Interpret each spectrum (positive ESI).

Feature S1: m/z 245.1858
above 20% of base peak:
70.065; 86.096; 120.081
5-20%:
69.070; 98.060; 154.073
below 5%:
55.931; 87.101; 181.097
Likely formula C12H24N2O3 ([M+H]+, ion C12H25N2O3+). Class: Carboxylic acids and derivatives. Observed at 196 s.
Peaks: 69.070 C5H9+; 70.065 C4H8N+; 86.096 C5H12N+; 98.060 C5H8NO+; 120.081 C8H10N+
Chance of each structure for C12H24N2O3 [M+H]+: Isoleucylisoleucine, CCC(C)C(N)C(=O)NC(C(=O)O)C(C)CC: 0.08; H-Leu-Ile-OH, CCC(C)C(NC(=O)C(N)CC(C)C)C(=O)O: 0.06; Leucylleucine, CC(C)CC(N)C(=O)NC(CC(C)C)C(=O)O: 0.05; H-Ile-Leu-OH, CCC(C)C(N)C(=O)NC(CC(C)C)C(=O)O: 0.04; none of these: 0.77

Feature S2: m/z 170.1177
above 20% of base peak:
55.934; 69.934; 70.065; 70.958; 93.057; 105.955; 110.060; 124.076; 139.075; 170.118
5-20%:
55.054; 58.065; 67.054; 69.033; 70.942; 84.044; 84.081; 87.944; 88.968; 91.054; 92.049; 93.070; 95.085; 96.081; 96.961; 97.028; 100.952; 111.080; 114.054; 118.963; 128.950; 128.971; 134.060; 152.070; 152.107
Ion formula C9H16NO2+; adduct and structure open. Observed at 197 s.
Peaks: 55.054 C4H7+; 58.065 C3H8N+; 67.054 C5H7+; 69.033 C4H5O+; 70.065 C4H8N+; 84.044 C4H6NO+; 84.081 C5H10N+; 91.054 C7H7+; 92.049 C6H6N+; 93.057 C6H7N+•; 93.070 C7H9+; 95.085 C7H11+; 96.081 C6H10N+; 97.028 C5H5O2+; 110.060 C6H8NO+; 111.080 C7H11O+; 114.054 C5H8NO2+; 124.076 C7H10NO+; 139.075 C8H11O2+; 152.107 C9H14NO+; 170.118 C9H16NO2+ precursor

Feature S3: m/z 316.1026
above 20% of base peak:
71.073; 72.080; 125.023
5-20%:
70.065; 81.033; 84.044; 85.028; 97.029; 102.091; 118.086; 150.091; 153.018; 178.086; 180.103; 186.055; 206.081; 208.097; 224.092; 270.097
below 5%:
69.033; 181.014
Best ion formula, uncertain: C13H18NO8+. Observed at 196 s.
Peaks: 69.033 C4H5O+; 70.065 C4H8N+; 72.080 C4H10N+; 81.033 C5H5O+; 84.044 C4H6NO+; 85.028 C4H5O2+; 97.029 C5H5O2+; 102.091 C5H12NO+; 118.086 C5H12NO2+; 125.023 C6H5O3+; 150.091 C9H12NO+; 153.018 C7H5O4+; 178.086 C10H12NO2+; 186.055 C11H8NO2+; 206.081 C11H12NO3+; 208.097 C11H14NO3+; 224.092 C11H14NO4+; 270.097 C12H16NO6+

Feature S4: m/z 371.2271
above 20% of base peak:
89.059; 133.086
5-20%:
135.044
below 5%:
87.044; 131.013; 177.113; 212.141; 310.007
[M+H]+ of C16H34O9: Octaethylene glycol, OCCOCCOCCOCCOCCOCCOCCOCCO. Class: Organooxygen compounds. Observed at 198 s.
Peaks: 87.044 C4H7O2+; 89.059 C4H9O2+ (piece *CCOCCO); 133.086 C6H13O3+ (piece *CCOCCOCCO); 135.044 C8H7O2+; 177.113 C8H17O4+ (piece *CCOCCOCCOCCO)
Chance of each structure for C16H34O9 [M+H]+: Octaethylene glycol, OCCOCCOCCOCCOCCOCCOCCOCCO: 0.90; none of these: 0.10

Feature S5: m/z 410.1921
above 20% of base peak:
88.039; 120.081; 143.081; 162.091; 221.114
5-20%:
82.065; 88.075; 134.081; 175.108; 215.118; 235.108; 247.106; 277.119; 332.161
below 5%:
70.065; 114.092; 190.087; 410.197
Likely formula C19H27N3O7 ([M+H]+, ion C19H28N3O7+). Class: Carboxylic acids and derivatives. Observed at 198 s.
Peaks: 70.065 C4H8N+; 82.065 C5H8N+; 88.039 C3H6NO2+; 88.075 C4H10NO+; 120.081 C8H10N+; 134.081 C5H12NO3+; 143.081 C6H11N2O2+; 162.091 C10H12NO+; 175.108 C7H15N2O3+; 215.118 C13H15N2O+; 221.114 C8H17N2O5+; 235.108 C12H15N2O3+; 247.106 C13H15N2O3+; 277.119 C14H17N2O4+; 332.161 C17H22N3O4+

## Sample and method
Source: Amycolatopsis japonicum
Acquired on: Orbitrap ID-X
Preparation in this study: Agar plate cultures sampled spatially; non-targeted LC-MS/MS on Orbitrap ID-X.
Setting: agar plate
Genotype: EDDS gene deletion mutant
Dataset: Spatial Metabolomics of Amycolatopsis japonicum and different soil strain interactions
